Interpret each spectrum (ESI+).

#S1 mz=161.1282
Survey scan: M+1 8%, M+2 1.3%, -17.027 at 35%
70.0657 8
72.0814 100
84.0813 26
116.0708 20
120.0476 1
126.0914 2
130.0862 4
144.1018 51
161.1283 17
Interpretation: The ion is C7H17N2O2+. Retention 19.3 min. Collision energy 30.
Peaks:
  70.0657 C4H8N+
  72.0814 C4H10N+
  84.0813 C5H10N+
  116.0708 C5H10NO2+
  130.0862 C6H12NO2+
  144.1018 C7H14NO2+
  161.1283 precursor

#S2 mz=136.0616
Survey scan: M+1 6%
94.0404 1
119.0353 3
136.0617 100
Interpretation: The ion is C5H6N5+. Retention 19.4 min. Collision energy 30.
Peaks:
  94.0404 C4H4N3+
  119.0353 C5H3N4+
  136.0617 precursor

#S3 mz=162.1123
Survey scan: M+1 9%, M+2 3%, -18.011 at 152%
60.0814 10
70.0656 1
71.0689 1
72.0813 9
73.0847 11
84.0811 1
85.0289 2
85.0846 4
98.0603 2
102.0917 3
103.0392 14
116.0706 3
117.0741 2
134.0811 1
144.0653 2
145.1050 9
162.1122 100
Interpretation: The ion is C7H16NO3+. Retention 19.3 min. Collision energy 30.
Peaks:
  60.0814 C3H10N+
  70.0656 C4H8N+
  72.0813 C4H10N+
  84.0811 C5H10N+
  85.0289 C4H5O2+
  98.0603 C5H8NO+
  102.0917 C5H12NO+
  103.0392 C4H7O3+
  116.0706 C5H10NO2+
  134.0811 C5H12NO3+
  162.1122 precursor

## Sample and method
Organism or sample type: Mus musculus
Acquired on: Thermo Q Exactive HF-X Orbitrap
Study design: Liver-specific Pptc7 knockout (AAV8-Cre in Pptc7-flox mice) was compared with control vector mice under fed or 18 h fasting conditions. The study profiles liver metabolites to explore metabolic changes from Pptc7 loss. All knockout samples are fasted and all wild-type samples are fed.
Run details: extract: acetonitrile/methanol/water 4/4/2; genotype: hepatic Pptc7 knockout; method: HILIC positive mode; material: Liver; treatment: fasting 18 h
Project: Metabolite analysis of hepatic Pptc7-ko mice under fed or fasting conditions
